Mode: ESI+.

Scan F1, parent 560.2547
163.060 | 100 C6H11O5+
145.049 | 98 C6H9O4+
127.039 | 90 C6H7O3+
103.039 | 50 C4H7O3+
85.029 | 47 C4H5O2+
307.102 | 28 C12H19O9+
271.081 | 15 C12H15O7+
289.091 | 12 C12H17O8+
187.060 | 10 C8H11O5+
205.070 | 8 C8H13O6+
-> Ion C22H42NO15+, likely [M+NH4]+ of C22H38O15; structure open. (p = 0.99). RT = 3.7 min

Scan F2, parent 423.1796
293.116 | 100 C11H21N2O5S+
149.074 | 52 C5H13N2OS+
405.168 | 38 C17H29N2O7S+
180.065 | 11 C9H10NO3+
231.116 | 6 C10H19N2O2S+
131.063 | 5 C5H11N2S+
198.076 | 4 C9H12NO4+
275.106 | 4 C11H19N2O4S+
216.086 | 4
175.054 | 3
-> Ion C17H31N2O8S+, likely [M+H]+ of C17H30N2O8S; structure open. (p = 0.99). RT = 3.8 min.
Chance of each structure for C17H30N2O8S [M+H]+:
CC(C)(CO)C(O)C(=O)NCCC(=O)NCCSC(=O)CC(O)CCC(=O)O 0.11
CC(O)(CC(=O)O)CC(=O)SCCNC(=O)CCNC(=O)C(O)C(C)(C)CO (in silico) 0.05
something else 0.84

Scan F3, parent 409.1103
409.110 | 100 C17H22NaO10+ (precursor)
185.042 | 73 C6H10NaO5+
247.057 | 40 C11H12NaO5+
212.136 | 11
148.120 | 9
166.130 | 8
147.116 | 8 C11H15+
165.127 | 7 C11H17O+
122.104 | 4
-> Ion C17H22NaO10+, likely [M+Na]+ of C17H22O10; structure open. (p = 0.93). RT = 3.9 min

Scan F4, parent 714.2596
137.060 | 100 C8H9O2+
343.117 | 65 C19H19O6+
325.107 | 62 C19H17O5+
355.116 | 24 C20H19O6+
337.107 | 14 C20H17O5+
207.065 | 10 C11H11O4+
307.096 | 9 C19H15O4+
231.065 | 6 C13H11O4+
293.081 | 5 C18H13O4+
297.112 | 5 C18H17O4+
-> Ion C32H44NO17+, likely [M+NH4]+ of C32H40O17; structure open. (p = 0.99). RT = 4.0 min

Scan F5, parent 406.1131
121.028 | 100 C7H5O2+
124.039 | 18 C6H6NO2+
268.081 | 17 C12H14NO6+
388.102 | 9 C19H18NO8+
250.070 | 8 C12H12NO5+
106.029 | 7 C6H4NO+
406.113 | 6 C19H20NO9+ (precursor)
370.091 | 5 C19H16NO7+
109.029 | 3
-> Ion formula C19H20NO9+; adduct and structure open. (p = 0.99). RT = 4.0 min

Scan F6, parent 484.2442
484.244 | 100 C26H34N3O6+ (precursor)
308.196 | 97 C16H26N3O3+
177.054 | 81 C10H9O3+
220.097 | 65 C12H14NO3+
322.212 | 44 C17H28N3O3+
291.170 | 19 C16H23N2O3+
72.081 | 14 C4H10N+
290.186 | 11 C16H24N3O2+
163.038 | 11 C9H7O3+
237.123 | 10 C12H17N2O3+
-> Ion C26H34N3O6+, likely [M+H]+ of C26H33N3O6; structure open. (p = 0.96). RT = 4.1 min.
Chance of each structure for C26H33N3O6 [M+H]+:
Caffeoyl,feruloyl-spermidine, COc1cc(C=CC(=O)NCCCCNCCCNC(=O)C=Cc2ccc(O)c(O)c2)ccc1O 0.06
COc1cc(C=CC(=O)NCCCN(CCCCN)C(=O)C=Cc2ccc(O)c(O)c2)ccc1O (in silico) 0.05
COc1cc(C=CC(=O)NCCCNCCCCNC(=O)C=Cc2ccc(O)c(O)c2)ccc1O (in silico) 0.04
something else 0.85

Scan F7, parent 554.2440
139.075 | 100 C8H11O2+
167.106 | 62 C10H15O2+
213.112 | 60 C11H17O4+
195.101 | 56 C11H15O3+
177.091 | 15 C11H13O2+
149.096 | 13 C10H13O+
107.086 | 12 C8H11+
85.029 | 9 C4H5O2+
145.049 | 8 C6H9O4+
121.101 | 5 C9H13+
-> Ion C23H40NO14+, likely [M+NH4]+ of C23H36O14; structure open. (p = 0.77). RT = 4.1 min.
Chance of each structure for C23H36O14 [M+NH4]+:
COc1cc(CC(C)OC2OC(CO)C(O)C(O)C2O)cc(OC)c1OC1OC(CO)C(O)C(O)C1O 0.13
something else 0.87

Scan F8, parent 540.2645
181.122 | 100 C11H17O2+
121.101 | 83 C9H13+
163.112 | 14 C11H15O+
135.117 | 11 C10H15+
209.080 | 11 C11H13O4+
99.044 | 7 C5H7O2+
145.049 | 7 C6H9O4+
85.029 | 6 C4H5O2+
177.055 | 3
181.089 | 3
-> Ion C23H42NO13+, likely [M+NH4]+ of C23H38O13; structure open. (p = 0.99). RT = 4.1 min

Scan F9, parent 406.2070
209.117 | 100 C12H17O3+
113.060 | 66 C6H9O2+
95.049 | 49 C6H7O+
121.065 | 34 C8H9O+
141.054 | 30 C7H9O3+
97.065 | 29 C6H9O+
191.106 | 29 C12H15O2+
121.101 | 27 C9H13+
163.111 | 20 C11H15O+
167.070 | 18 C9H11O3+
-> Ion C18H32NO9+, likely [M+NH4]+ of C18H28O9; structure open. (p = 0.99). RT = 4.2 min

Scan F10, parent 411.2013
249.148 | 100 C15H21O3+
109.065 | 49 C7H9O+
203.143 | 31 C14H19O+
153.091 | 21 C9H13O2+
231.138 | 20 C15H19O2+
107.086 | 20 C8H11+
175.112 | 16 C12H15O+
189.127 | 15 C13H17O+
149.096 | 13 C10H13O+
97.065 | 9 C6H9O+
-> Ion formula C21H31O8+; adduct and structure open. Possibly formed in the source. (p = 0.94). RT = 4.2 min

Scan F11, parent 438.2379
292.201 | 100 C16H26N3O2+
204.102 | 70 C12H14NO2+
438.238 | 64 C25H32N3O4+ (precursor)
147.044 | 51 C9H7O2+
275.175 | 23 C16H23N2O2+
72.081 | 15 C4H10N+
221.128 | 14 C12H17N2O2+
274.191 | 13 C16H24N3O+
421.212 | 6 C25H29N2O4+
203.118 | 6 C12H15N2O+
-> Formula C25H31N3O4, ion [M+H]+. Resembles Dicoumaroyl Spermidine (O=C(C=Cc1ccc(O)cc1)NCCCCNCCCNC(=O)C=Cc1ccc(O)cc1) but not peak for peak; possibly an isomer. RT = 4.2 min

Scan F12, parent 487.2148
325.162 | 100 C15H26NaO6+
487.214 | 64 C21H36NaO11+ (precursor)
307.151 | 12 C15H24NaO5+
469.205 | 9 C21H34NaO10+
127.037 | 7 C4H8NaO3+
259.131 | 5 C14H20NaO3+
383.167 | 4 C17H28NaO8+
289.139 | 4
221.114 | 3
-> Ion C21H36NaO11+, likely [M+Na]+ of C21H36O11; structure open. (p = 0.92). RT = 4.2 min

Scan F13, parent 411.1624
249.109 | 100 C12H18NaO4+
411.162 | 41 C18H28NaO9+ (precursor)
179.068 | 21 C8H12NaO3+
249.147 | 18
109.065 | 9 C7H9O+
341.120 | 8 C14H22NaO8+
203.143 | 5 C14H19O+
107.086 | 5 C8H11+
153.091 | 4 C9H13O2+
231.137 | 4
-> Ion C18H28NaO9+, likely [M+Na]+ of C18H28O9; structure open. (p = 0.99). RT = 4.2 min

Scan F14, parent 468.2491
468.249 | 100 C26H34N3O5+ (precursor)
177.054 | 88 C10H9O3+
322.212 | 80 C17H28N3O3+
292.201 | 80 C16H26N3O2+
234.112 | 52 C13H16NO3+
204.102 | 51 C12H14NO2+
147.044 | 35 C9H7O2+
72.081 | 21 C4H10N+
305.185 | 19 C17H25N2O3+
275.175 | 17 C16H23N2O2+
-> Ion formula C26H34N3O5+; adduct and structure open. (p = 1.00). RT = 4.3 min

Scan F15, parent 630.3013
177.054 | 100 C10H9O3+
576.269 | 84 C32H38N3O7+
150.091 | 80 C9H12NO+
400.222 | 73 C22H30N3O4+
204.123 | 36 C9H18NO4+
234.112 | 35 C13H16NO3+
630.303 | 33 C32H44N3O10+ (precursor)
454.255 | 31 C22H36N3O7+
305.185 | 29 C17H25N2O3+
498.261 | 26 C27H36N3O6+
-> Ion C32H44N3O10+, likely [M+H]+ of C32H43N3O10; structure open. (p = 0.93). RT = 4.3 min

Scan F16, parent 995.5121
498.259 | 100 C27H36N3O6+
322.212 | 53 C17H28N3O3+
177.054 | 21 C10H9O3+
234.112 | 16 C13H16NO3+
304.201 | 9 C17H26N3O2+
305.186 | 5 C17H25N2O3+
251.139 | 4
481.233 | 3
72.081 | 2
-> Ion formula C54H71N6O12+; adduct and structure open. (p = 0.98). RT = 4.3 min

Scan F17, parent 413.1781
251.125 | 100 C12H20NaO4+
413.177 | 63 C18H30NaO9+ (precursor)
343.136 | 12 C14H24NaO8+
181.083 | 10 C8H14NaO3+
185.041 | 2
-> Ion C18H30NaO9+, likely [M+Na]+ of C18H30O9; structure open. (p = 0.99). RT = 4.4 min

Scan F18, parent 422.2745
215.128 | 100 C11H19O4+
129.091 | 18 C7H13O2+
127.112 | 12 C8H15O+
169.122 | 11 C10H17O2+
197.154 | 6 C12H21O2+
260.185 | 6 C13H26NO4+
197.117 | 5 C11H17O3+
151.112 | 4
379.710 | 3
162.912 | 2
-> Ion C20H40NO8+; neutral C20H36O8, RDBE 3; structure open. RT = 4.4 min

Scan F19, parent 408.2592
201.148 | 100 C11H21O3+
183.138 | 40 C11H19O2+
165.127 | 33 C11H17O+
147.117 | 16 C11H15+
337.952 | 12
337.916 | 11
408.257 | 10 C19H38NO8+ (precursor)
123.117 | 10 C9H15+
299.105 | 5
-> Ion C19H38NO8+, likely [M+NH4]+ of C19H34O8; structure open. (p = 0.93). RT = 4.5 min

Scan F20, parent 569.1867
107.049 | 100 C7H7O+
395.112 | 60
383.111 | 50
419.112 | 48 C24H19O7+
353.101 | 47
449.122 | 47 C25H21O8+
401.124 | 46 C21H21O8+
467.133 | 35 C25H23O9+
431.132 | 33 C22H23O9+
365.101 | 30
-> Ion C26H33O14+, likely [M+H]+ of C26H32O14; structure open. (p = 0.98). RT = 4.6 min

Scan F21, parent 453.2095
291.156 | 100 C15H24NaO4+
453.210 | 47 C21H34NaO9+ (precursor)
203.105 | 10 C11H16NaO2+
273.147 | 6 C15H22NaO3+
255.136 | 4 C15H20NaO2+
383.167 | 4 C17H28NaO8+
185.042 | 4
337.927 | 4
337.962 | 2
203.122 | 2
-> Ion C21H34NaO9+, likely [M+Na]+ of C21H34O9; structure open. (p = 0.96). RT = 4.6 min

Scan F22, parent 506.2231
165.091 | 100 C10H13O2+
85.029 | 82 C4H5O2+
145.049 | 72 C6H9O4+
127.039 | 38 C6H7O3+
97.029 | 21 C5H5O2+
163.060 | 16 C6H11O5+
133.065 | 9 C9H9O+
91.039 | 6 C3H7O3+
69.034 | 6
109.028 | 5 C6H5O2+
-> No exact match. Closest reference: Glucopyranoside, 2-hydroxy-4-(2-propen-1-yl)phenyl 6-O-beta-D-glucopyranosyl-, CC=Cc1ccc(OC2OC(COC3OC(CO)C(O)C(O)C3O)C(O)C(O)C2O)c(O)c1 ([M+NH4]+ 492.2076), shifted by +14.0157 (+CH2). Formula C22H32O12, [M+NH4]+. Likely change: one more CH2 (methylated form or homolog). The scaffold is a hypothesis. RT = 4.6 min

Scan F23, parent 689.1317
689.131 | 100 C29H30NaO18+ (precursor)
359.094 | 69 C13H20NaO10+
403.084 | 62 C14H20NaO12+
309.036 | 57 C15H10NaO6+
645.142 | 51 C28H30NaO16+
385.074 | 28 C14H18NaO11+
317.083 | 25 C11H18NaO9+
341.084 | 22 C13H18NaO9+
299.074 | 20 C11H16NaO8+
308.027 | 16
-> Ion C29H30NaO18+, likely [M+Na]+ of C29H30O18; structure open. (p = 0.98). RT = 4.7 min

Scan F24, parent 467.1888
305.135 | 100 C15H22NaO5+
467.188 | 26 C21H32NaO10+ (precursor)
275.125 | 18 C14H20NaO4+
437.178 | 11 C20H30NaO9+
257.113 | 3
287.121 | 2
-> Ion C21H32NaO10+, likely [M+Na]+ of C21H32O10; structure open. (p = 0.99). RT = 4.7 min

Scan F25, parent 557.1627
557.161 | 100 C26H30NaO12+ (precursor)
395.110 | 70 C20H20NaO7+
185.042 | 60 C6H10NaO5+
337.972 | 13
338.007 | 11
203.054 | 7
164.867 | 7
241.867 | 6
51.998 | 5
123.088 | 5
-> Ion formula C26H30NaO12+; adduct and structure open. (p = 0.92). RT = 4.8 min.
Chance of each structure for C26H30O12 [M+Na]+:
COc1cc(CC2C(=O)OCC2C(=O)c2ccc(OC3OC(CO)C(O)C(O)C3O)c(OC)c2)ccc1O 0.17
something else 0.83

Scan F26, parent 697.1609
287.055 | 100 C15H11O6+
85.029 | 23 C4H5O2+
127.039 | 17 C6H7O3+
105.019 | 11 C3H5O4+
145.049 | 10 C6H9O4+
109.029 | 7 C6H5O2+
337.985 | 6
159.028 | 4 C6H7O5+
99.045 | 4 C5H7O2+
338.020 | 4
-> Ion C30H33O19+, likely [M+H]+ of C30H32O19; structure open. (p = 0.96). RT = 4.8 min.
Chance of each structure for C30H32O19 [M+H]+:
O=C(O)CC(=O)OCC1OC(OCC2OC(Oc3c(-c4ccc(O)cc4)oc4cc(O)cc(O)c4c3=O)C(O)C(O)C2O)C(O)C(O)C1O (in silico) 0.09
O=C(O)CC(=O)OCC1OC(Oc2c(-c3ccc(OC4OC(CO)C(O)C(O)C4O)cc3)oc3cc(O)cc(O)c3c2=O)C(O)C(O)C1O (in silico) 0.04
Kaempferol 3-(6''-malonylglucoside)-7-glucoside, O=C(O)CC(=O)OCC1OC(Oc2c(-c3ccc(O)cc3)oc3cc(OC4OC(CO)C(O)C(O)C4O)cc(O)c3c2=O)C(O)C(O)C1O 0.04
something else 0.83

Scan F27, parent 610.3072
251.164 | 100 C15H23O3+
165.091 | 75 C10H13O2+
85.029 | 28 C4H5O2+
215.143 | 23 C15H19O+
145.049 | 22 C6H9O4+
233.154 | 19 C15H21O2+
127.039 | 13 C6H7O3+
97.029 | 8 C5H5O2+
183.101 | 7 C10H15O3+
187.148 | 7 C14H19+
-> Ion C27H48NO14+, likely [M+NH4]+ of C27H44O14; structure open. (p = 0.98). RT = 4.8 min

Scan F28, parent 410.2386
113.096 | 100 C7H13O+
195.138 | 41 C12H19O2+
213.148 | 41 C12H21O3+
167.143 | 25 C11H19O+
85.102 | 18 C6H13+
231.159 | 15 C12H23O4+
135.117 | 14 C10H15+
177.127 | 10 C12H17O+
149.132 | 10 C11H17+
99.081 | 8 C6H11O+
-> Ion C18H36NO9+, likely [M+NH4]+ of C18H32O9; structure open. (p = 0.91). RT = 4.9 min

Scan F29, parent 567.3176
134.096 | 100 C9H12N+
434.228 | 55 C22H32N3O6+
86.097 | 17 C5H12N+
536.277 | 13 C30H38N3O6+
497.235 | 8
248.128 | 5 C14H18NO3+
338.017 | 4
406.232 | 3
321.144 | 3
423.188 | 3
-> Ion C31H43N4O6+, likely [M+H]+ of C31H42N4O6; structure open. (p = 0.99). RT = 4.9 min.
Chance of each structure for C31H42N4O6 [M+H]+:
CNC(Cc1ccccc1)C(=O)NC1C(=O)NC(CC(C)C)C(=O)NC(C(=O)O)Cc2ccc(cc2)OC1C(C)C (in silico) 0.12
CCC(C)C1NC(=O)C(NC(=O)C(Cc2ccccc2)NC)C(C(C)C)Oc2ccc(cc2)CC(C(=O)O)NC1=O (in silico) 0.08
something else 0.80

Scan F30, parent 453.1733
291.121 | 100 C14H20NaO5+
291.157 | 58 C15H24NaO4+
453.170 | 22 C20H30NaO10+ (precursor)
203.104 | 12 C11H16NaO2+
273.145 | 6 C15H22NaO3+
337.939 | 2
275.164 | 2
-> Ion C20H30NaO10+, likely [M+Na]+ of C20H30O10; structure open. (p = 0.94). RT = 4.9 min.
Chance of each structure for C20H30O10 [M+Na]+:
CC(C=CC(=O)O)=CC=CCC(OC1OC(CO)C(O)C(O)C1O)C(C)CC(=O)O 0.10
something else 0.90

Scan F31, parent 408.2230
211.133 | 100 C12H19O3+
169.122 | 31 C10H17O2+
193.122 | 27 C12H17O2+
229.143 | 26 C12H21O4+
133.101 | 17 C10H13+
129.055 | 17 C6H9O3+
155.070 | 11 C8H11O3+
175.112 | 8 C12H15O+
151.112 | 8 C10H15O+
147.117 | 8 C11H15+
-> Ion C18H34NO9+, likely [M+NH4]+ of C18H30O9; structure open. Likely class: Fatty Acyls. (p = 0.96). RT = 5.0 min

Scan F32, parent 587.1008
587.100 | 100 C25H24NaO15+ (precursor)
339.048 | 35 C16H12NaO7+
543.109 | 31 C24H24NaO13+
271.043 | 15 C9H12NaO8+
331.143 | 14
338.041 | 11
501.100 | 9 C22H22NaO12+
510.045 | 5
534.578 | 5
127.087 | 5
-> Ion C25H24NaO15+, likely [M+Na]+ of C25H24O15; structure open. (p = 0.96). RT = 5.0 min.
Chance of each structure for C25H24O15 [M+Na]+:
Isorhamnetin 3-(6''-malonylglucoside), COc1cc(-c2oc3cc(O)cc(O)c3c(=O)c2OC2OC(COC(=O)CC(=O)O)C(O)C(O)C2O)ccc1O 0.23
COc1cc(O)c2c(=O)c(OC3OC(COC(=O)CC(=O)O)C(O)C(O)C3O)c(-c3ccc(O)c(O)c3)oc2c1 (in silico) 0.09
COc1ccc(-c2oc3cc(O)cc(O)c3c(=O)c2OC2OC(COC(=O)CC(=O)O)C(O)C(O)C2O)cc1O (in silico) 0.03
something else 0.65

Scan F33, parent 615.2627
615.261 | 100 C27H44NaO14+ (precursor)
435.199 | 59 C21H32NaO8+
365.157 | 39 C17H26NaO7+
545.221 | 28
453.208 | 25 C21H34NaO9+
383.165 | 13
338.016 | 6
291.156 | 6 C15H24NaO4+
481.274 | 4
338.066 | 4
-> Ion C27H44NaO14+, likely [M+Na]+ of C27H44O14; structure open. (p = 0.93). RT = 5.1 min

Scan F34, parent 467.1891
467.188 | 100 C21H32NaO10+ (precursor)
305.135 | 63 C15H22NaO5+
287.125 | 40 C15H20NaO4+
185.042 | 13 C6H10NaO5+
275.125 | 8 C14H20NaO4+
437.178 | 5 C20H30NaO9+
243.135 | 2
-> Ion C21H32NaO10+, likely [M+Na]+ of C21H32O10; structure open. (p = 0.99). RT = 5.1 min

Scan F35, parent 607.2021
341.101 | 100 C19H17O6+
365.101 | 76 C21H17O6+
311.091 | 57 C18H15O5+
425.122 | 45 C23H21O8+
443.133 | 40 C23H23O9+
407.112 | 32
395.112 | 28 C22H19O7+
85.029 | 20 C4H5O2+
71.050 | 14 C4H7O+
389.101 | 10
-> Level 2: embinin | C29H34O14 | [M+H]+ | c1c(OC)c(C2OC(CO)C(O)C(O)C2OC2OC(C)C(O)C(O)C2O)c(O)c2c(=O)cc(-c3ccc(OC)cc3)oc12 A positional isomer or stereoisomer could give the same spectrum. RT = 5.1 min

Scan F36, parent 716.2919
137.060 | 100 C8H9O2+
175.075 | 38 C11H11O2+
489.189 | 18 C29H29O7+
335.127 | 17 C21H19O4+
199.075 | 15 C13H11O2+
205.086 | 14 C12H13O3+
507.200 | 11 C29H31O8+
235.096 | 10 C13H15O4+
323.126 | 10
383.149 | 9 C22H23O6+
-> Ion C36H46NO14+, likely [M+NH4]+ of C36H42O14; structure open. (p = 0.98). RT = 5.2 min

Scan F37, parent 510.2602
364.223 | 100 C19H30N3O4+
334.211 | 93 C18H28N3O3+
177.054 | 67 C10H9O3+
346.213 | 32 C19H28N3O3+
234.112 | 30 C13H16NO3+
316.201 | 30 C18H26N3O2+
147.044 | 24 C9H7O2+
204.102 | 19 C12H14NO2+
338.007 | 14
188.176 | 14 C9H22N3O+
-> Ion C28H36N3O6+, likely [M+H]+ of C28H35N3O6; structure open. (p = 0.95). RT = 5.2 min.
Chance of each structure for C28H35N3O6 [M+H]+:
COc1cc(C=CC(=O)NCCCN(CCCCNC(C)=O)C(=O)C=Cc2ccc(O)cc2)ccc1O (in silico) 0.10
something else 0.90

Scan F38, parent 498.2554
139.112 | 100 C9H15O+
301.164 | 65 C15H25O6+
111.117 | 29 C8H15+
127.039 | 20 C6H7O3+
145.049 | 19 C6H9O4+
69.070 | 18
99.044 | 9 C5H7O2+
121.101 | 8 C9H13+
337.982 | 8
97.029 | 7 C5H5O2+
-> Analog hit: Glucopyranoside, alpha-D-glucopyranosyl, 3-(2-methylpropanoate) | CC(C)C(=O)OC1C(O)C(CO)OC(OC2OC(CO)C(O)C(O)C2O)C1O | [M+NH4]+ | delta +68.0626 | +C5H8. Likely C21H36O12, observed as [M+NH4]+. The formula is firmer than the structure. RT = 5.3 min

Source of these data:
Source: Aglaonema commutatum
Instrument: Orbitrap Fusion
Study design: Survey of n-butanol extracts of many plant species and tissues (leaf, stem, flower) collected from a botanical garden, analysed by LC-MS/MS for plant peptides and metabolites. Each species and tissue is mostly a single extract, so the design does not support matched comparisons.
Material: flower
Setting: botanical garden, adult live plants
Title: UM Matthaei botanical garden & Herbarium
